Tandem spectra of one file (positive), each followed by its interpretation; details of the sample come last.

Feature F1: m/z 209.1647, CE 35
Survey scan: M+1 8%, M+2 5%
strong (>30%): 96.0813 [C6H10N+ loss of C6H11NO] 113.1076 [C6H13N2+ loss of C6H8O] 209.1648 [precursor]
medium (5-30%): 69.0706 [C5H9+ loss of C7H12N2O] 192.1019
weak (<5%): 79.0549 [C6H7+ loss of C6H14N2O] 96.0449 114.0917
Best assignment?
Composition C12H21N2O+; not identified further. tR 136 s.

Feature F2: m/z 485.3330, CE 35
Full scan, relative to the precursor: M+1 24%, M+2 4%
strong (>30%): 114.0916 [C6H12NO+] 485.3327 [precursor]
medium (5-30%): 96.0812 [C6H10N+] 131.1180 [C6H15N2O+] 209.1648 [C12H21N2O+] 227.1752 [C12H23N2O2+] 228.1593 [C12H22NO3+] 244.2018 [C12H26N3O2+] 340.2593 341.2431 467.3227 [C24H43N4O5+ loss of H2O]
weak (<5%): 69.0706 226.1912 468.3051
Annotation?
C24H45N4O6+; most likely C24H44N4O6 as [M+H]+. No structure assigned. Likely class: Carboxylic acids and derivatives. tR 144 s.

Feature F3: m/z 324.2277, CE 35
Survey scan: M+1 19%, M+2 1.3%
strong (>30%): 114.0916 [C6H12NO+] 152.1069 [C9H14NO+ loss of C8H16N2O2] 194.1175 [C11H16NO2+ loss of C6H14N2O] 324.2278 [precursor]
medium (5-30%): 98.0605 [C5H8NO+] 110.0603 [C6H8NO+] 131.1179 [C6H15N2O+ loss of C11H15NO2] 166.1226 [C10H16NO+ loss of C7H14N2O2] 176.1069 [C11H14NO+ loss of C6H16N2O2] 193.1335 [C11H17N2O+ loss of C6H13NO2] 213.8945 307.2010
Identity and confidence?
C17H30N3O3+; most likely C17H29N3O3 as [M+H]+. No structure assigned. tR 138 s.

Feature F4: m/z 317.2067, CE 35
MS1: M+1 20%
strong (>30%): 114.0916 [C6H12NO+] 225.1596 [C12H21N2O2+ loss of C3H8O3] 317.2071 [precursor]
medium (5-30%): 67.0549 [C5H7+] 95.0496 [C6H7O+] 103.0394 [C4H7O3+] 131.1180 [C6H15N2O+ loss of C9H14O4] 208.1332 [C12H18NO2+ loss of C3H11NO3] 300.1797
weak (<5%): 57.0342 85.0654 96.0813 [C6H10N+] 113.0600 187.0966 243.1708
What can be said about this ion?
C15H29N2O5+; most likely C15H28N2O5 as [M+H]+. No structure assigned. tR 139 s.

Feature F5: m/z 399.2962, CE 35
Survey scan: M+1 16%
strong (>30%): 114.0916 [C6H12NO+] 399.2961 [precursor]
medium (5-30%): 59.0612 [C2H7N2+] 131.1180 [C6H15N2O+] 227.1752 [C12H23N2O2+ loss of C8H16N2O2] 228.1593 [C12H22NO3+ loss of C8H17N3O] 244.2017 [C12H26N3O2+ loss of C8H13NO2]
weak (<5%): 96.0812 226.1910 269.1855 296.2945 340.2595 341.2431 381.2852 382.2700
Which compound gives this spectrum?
C20H39N4O4+; most likely C20H38N4O4 as [M+H]+. No structure assigned. tR 133 s.
Ranked candidates for C20H38N4O4 [M+H]+: CC(=O)NCCCCCC(=O)NCCCCCC(=O)NCCCCCC(N)=O (in silico) 0.13 | 6-acetamido-N-[4-(6-acetamidohexanoylamino)butyl]hexanamide, CC(=O)NCCCCCC(=O)NCCCCNC(=O)CCCCCNC(C)=O 0.05 | none of these 0.82

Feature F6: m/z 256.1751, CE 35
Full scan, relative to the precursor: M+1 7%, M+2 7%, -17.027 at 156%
strong (>30%): 89.0602 [C4H9O2+ loss of C6H17NO4] 114.0916 133.0860 [C6H13O3+ loss of C4H13NO3] 239.1489 [C10H23O6+ loss of NH3]
medium (5-30%): 57.0706 [C4H9+ loss of C6H17NO6] 69.0705 [C5H9+ loss of C5H17NO6] 74.0607 88.0762 96.0811 100.0760 102.0918 129.0910 [C7H13O2+ loss of C3H13NO4] 159.0495 166.9758 194.1173 206.1167 211.1446 224.1275 228.1592
weak (<5%): 71.0861 [C5H11+ loss of C5H15NO6] 86.1229 148.8874 189.9903
What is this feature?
Composition C10H26NO6+; not identified further. tR 123 s.

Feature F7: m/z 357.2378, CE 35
strong (>30%): 114.0916 [C6H12NO+]
medium (5-30%): 96.0812 [C6H10N+] 115.0949 132.1019 [C6H14NO2+] 208.1332 [C12H18NO2+ loss of C6H15NO3] 228.1593 [C12H22NO3+ loss of C6H11NO2] 339.2273 357.2375 [precursor]
weak (<5%): 67.0549 [C5H7+] 95.0496 [C6H7O+] 227.1752 [C12H23N2O2+ loss of C6H10O3] 339.2472
What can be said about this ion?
C18H33N2O5+; most likely C18H32N2O5 as [M+H]+. No structure assigned. Likely class: Fatty Acyls. tR 140 s.

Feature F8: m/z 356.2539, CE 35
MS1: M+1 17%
strong (>30%): 114.0916 [C6H12NO+] 338.2434
medium (5-30%): 96.0812 [C6H10N+] 131.1180 [C6H15N2O+] 208.1332 [C12H18NO2+ loss of C6H16N2O2] 227.1752 [C12H23N2O2+ loss of C6H11NO2] 356.2541 [precursor]
weak (<5%): 95.0496 113.1076
What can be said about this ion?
C18H34N3O4+; most likely C18H33N3O4 as [M+H]+. No structure assigned. tR 125 s.
Ranked candidates for C18H33N3O4 [M+H]+: CC(=O)CCCC(=O)NCCCCCC(=O)NCCCCCC(N)=O (in silico) 0.23 | none of these 0.77

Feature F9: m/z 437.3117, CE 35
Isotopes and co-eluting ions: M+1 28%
strong (>30%): 114.0917 [C6H12NO+] 152.1070 [C9H14NO+] 194.1177 [C11H16NO2+] 437.3122 [precursor]
medium (5-30%): 96.0813 [C6H10N+] 98.0605 [C5H8NO+] 110.0604 [C6H8NO+] 131.1181 [C6H15N2O+] 176.1071 [C11H14NO+] 193.1337 [C11H17N2O+] 226.1916 [C12H24N3O+] 227.1753 [C12H23N2O2+] 228.1595 [C12H22NO3+] 244.2020 [C12H26N3O2+ loss of C11H15NO2] 419.3013 420.2853
weak (<5%): 69.0706 [C5H9+] 97.0653 113.1076 151.1231 166.1229 [C10H16NO+] 209.1648 216.7854 306.2179 [C17H28N3O2+ loss of C6H13NO2] 307.2014
What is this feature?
C23H41N4O4+; most likely C23H40N4O4 as [M+H]+. No structure assigned. tR 140 s.

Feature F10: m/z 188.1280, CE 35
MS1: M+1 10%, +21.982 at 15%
strong (>30%): 86.0606 [C4H8NO+ loss of C5H10O2]
medium (5-30%): 57.0706 [C4H9+ loss of C5H9NO3] 85.0654 [C5H9O+ loss of C4H9NO2] 87.0446 [C4H7O2+ loss of C5H11NO] 104.0710 [C4H10NO2+ loss of C5H8O]
weak (<5%): 170.1174 188.1281 [precursor]
What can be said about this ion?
C9H18NO3+; most likely C9H17NO3 as [M+H]+. No structure assigned. Likely class: Carboxylic acids and derivatives. tR 142 s.

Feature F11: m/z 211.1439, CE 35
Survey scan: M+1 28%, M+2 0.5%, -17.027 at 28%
strong (>30%): 152.1069 [C9H14NO+ loss of C2H5NO] 194.1175 [C11H16NO2+ loss of NH3]
medium (5-30%): 98.0605 [C5H8NO+ loss of C6H11NO] 110.0603 [C6H8NO+ loss of C5H11NO] 176.1069 [C11H14NO+ loss of H2O + NH3] 211.1439 [precursor]
weak (<5%): 82.0657 124.1123 166.1228 [C10H16NO+ loss of CH3NO]
Identity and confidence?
Composition C11H19N2O2+; not identified further. tR 146 s.

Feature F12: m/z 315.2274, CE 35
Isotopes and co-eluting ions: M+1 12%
strong (>30%): 114.0915 [C6H12NO+]
medium (5-30%): 100.0761 [C5H10NO+] 170.1539 [C10H20NO+ loss of C6H11NO3] 214.1436 [C11H20NO3+ loss of C5H11NO] 214.2668 231.1701 [C11H23N2O3+ loss of C5H8O] 297.2170 315.2275 [precursor]
weak (<5%): 57.0706 101.0600 [C5H9O2+] 118.0864 [C5H12NO2+ loss of C11H19NO2] 212.2009
Best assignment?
C16H31N2O4+; most likely C16H30N2O4 as [M+H]+. No structure assigned. Likely class: Fatty Acyls. tR 127 s.

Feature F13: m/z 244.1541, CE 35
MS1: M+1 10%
strong (>30%): 114.0916 [C6H12NO+ loss of C6H10O3]
medium (5-30%): 67.0549 [C5H7+ loss of C7H15NO4] 244.1542 [precursor]
weak (<5%): 85.0654 115.0949 132.1020 227.1751
Annotation?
Composition C12H22NO4+; not identified further. tR 143 s.

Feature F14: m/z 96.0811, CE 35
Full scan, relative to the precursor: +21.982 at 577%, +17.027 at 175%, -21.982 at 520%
strong (>30%): 96.0813 [precursor]
medium (5-30%): 79.0549 [C6H7+ loss of NH3] 81.0579
weak (<5%): 61.9791 62.0753 62.9477 68.0502 [C4H6N+ loss of C2H4] 69.0706 [C5H9+ loss of HCN] 94.0656
Identity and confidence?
Composition C6H10N+; not identified further. tR 135 s.

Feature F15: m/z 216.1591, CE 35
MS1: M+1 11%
strong (>30%): 114.0916 [C6H12NO+ loss of C5H10O2]
weak (<5%): 115.0949 132.1020
What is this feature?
Composition C11H22NO3+; not identified further. Likely class: Fatty Acyls. tR 129 s.

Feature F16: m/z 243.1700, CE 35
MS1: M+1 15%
strong (>30%): 114.0916 [C6H12NO+ loss of C6H11NO2]
medium (5-30%): 67.0550 [C5H7+ loss of C7H16N2O3] 131.1181 [C6H15N2O+ loss of C6H8O2] 208.1332 [C12H18NO2+ loss of H2O + NH3] 225.1596 [C12H21N2O2+ loss of H2O] 243.1703 [precursor]
weak (<5%): 85.0654
What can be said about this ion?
C12H23N2O3+; most likely C12H22N2O3 as [M+H]+. No structure assigned. Likely class: Fatty Acyls. tR 133 s.

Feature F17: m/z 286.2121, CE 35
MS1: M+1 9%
strong (>30%): 114.0916 [C6H12NO+ loss of C8H16N2O2] 286.2123 [precursor]
medium (5-30%): 131.1180 [C6H15N2O+ loss of C8H13NO2]
weak (<5%): 156.1020 [C8H14NO2+ loss of C6H14N2O] 227.1751 269.1857
Identity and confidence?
C14H28N3O3+; most likely C14H27N3O3 as [M+H]+. No structure assigned. Likely class: Carboximidic acids and derivatives. tR 133 s.
Ranked candidates for C14H27N3O3 [M+H]+: 6-acetamido-N-(4-acetamidobutyl)hexanamide, CC(=O)NCCCCCC(=O)NCCCCNC(C)=O 0.41 | none of these 0.59

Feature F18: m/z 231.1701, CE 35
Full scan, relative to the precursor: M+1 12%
strong (>30%): 114.0916 [C6H12NO+ loss of C5H11NO2]
medium (5-30%): 131.1180 [C6H15N2O+ loss of C5H8O2] 213.1597 [C11H21N2O2+ loss of H2O] 214.1436 [C11H20NO3+ loss of NH3] 231.1702 [precursor]
weak (<5%): 55.0550 101.0601
Identity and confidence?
Composition C11H23N2O3+; not identified further. tR 144 s.
Ranked candidates for C11H22N2O3 [M+H]+: 6-(5-hydroxypentanoylamino)hexanamide, NC(=O)CCCCCNC(=O)CCCCO 0.25 | none of these 0.75

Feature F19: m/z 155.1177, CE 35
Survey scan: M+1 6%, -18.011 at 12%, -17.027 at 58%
strong (>30%): 114.0916 [C6H12NO+ loss of C2H3N]
medium (5-30%): 95.0860 [C7H11+ loss of CH4N2O] 97.0652 [C6H9O+ loss of C2H6N2] 155.1178 [precursor]
weak (<5%): 67.0549 [C5H7+ loss of C3H8N2O] 83.0496 [C5H7O+ loss of C3H8N2] 99.0445 109.0650 [C7H9O+ loss of CH6N2] 109.1014 137.0961
Annotation?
Composition C8H15N2O+; not identified further. tR 137 s.

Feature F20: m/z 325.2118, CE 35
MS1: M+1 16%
strong (>30%): 114.0916 [C6H12NO+] 152.1070 [C9H14NO+ loss of C8H15NO3] 194.1176 [C11H16NO2+ loss of C6H13NO2] 325.2120 [precursor]
medium (5-30%): 98.0605 [C5H8NO+] 110.0604 [C6H8NO+] 132.1020 [C6H14NO2+ loss of C11H15NO2] 166.1226 [C10H16NO+ loss of C7H13NO3] 176.1070 [C11H14NO+ loss of C6H15NO3] 193.1337 [C11H17N2O+ loss of C6H12O3] 307.2012
weak (<5%): 69.0706 [C5H9+] 96.0812 151.1229 153.1105 195.1212
Which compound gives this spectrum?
C17H29N2O4+; most likely C17H28N2O4 as [M+H]+. No structure assigned. tR 145 s.
Ranked candidates for C17H28N2O4 [M+H]+: C#CCCC(=O)NCCCCCC(=O)NCCCCCC(=O)O (in silico) 0.10 | none of these 0.90

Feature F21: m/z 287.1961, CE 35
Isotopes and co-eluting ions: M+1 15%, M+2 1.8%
strong (>30%): 114.0916 [C6H12NO+ loss of C8H15NO3]
medium (5-30%): 59.0612 [C2H7N2+] 156.1020 [C8H14NO2+ loss of C6H13NO2] 228.1594 [C12H22NO3+ loss of C2H5NO] 269.1859 [C14H25N2O3+ loss of H2O] 287.1966 [precursor]
weak (<5%): 132.1021 [C6H14NO2+ loss of C8H13NO2] 184.1697 [C11H22NO+ loss of C3H5NO3]
Which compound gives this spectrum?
C14H27N2O4+; most likely C14H26N2O4 as [M+H]+. No structure assigned. tR 146 s.
Ranked candidates for C14H26N2O4 [M+H]+: 6-(6-acetamidohexanoylamino)hexanoic acid, CC(=O)NCCCCCC(=O)NCCCCCC(=O)O 0.41 | 2-(6-acetamidohexanoylamino)-4-methylpentanoic acid, CC(=O)NCCCCCC(=O)NC(CC(C)C)C(=O)O 0.08 | CC(=O)NCCCCNC(=O)CCCCCCC(=O)O (in silico) 0.04 | none of these 0.47

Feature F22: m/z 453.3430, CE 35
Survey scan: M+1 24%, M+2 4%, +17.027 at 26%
strong (>30%): 114.0915 [C6H12NO+] 209.1647 [C12H21N2O+] 435.3325 453.3430 [precursor]
medium (5-30%): 96.0812 [C6H10N+] 113.1076 [C6H13N2+] 226.1912 [C12H24N3O+] 227.1751 [C12H23N2O2+] 228.1593 [C12H22NO3+] 322.2485
weak (<5%): 69.0706 [C5H9+] 208.1807 [C12H22N3+] 321.2643 339.2752 340.2591
Best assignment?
Composition C24H45N4O4+; not identified further. Likely class: Lactams. tR 129 s.

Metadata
MS platform: Q Exactive
Method: HILIC positive mode DDA
Latitude and longitude as deposited: 48.15 N, 123.01 W
Time: 0 hours
Setting: Puget Sound seawater, 8 m depth, summer
Treatment: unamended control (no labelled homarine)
Material: marine particulate matter on filter
Data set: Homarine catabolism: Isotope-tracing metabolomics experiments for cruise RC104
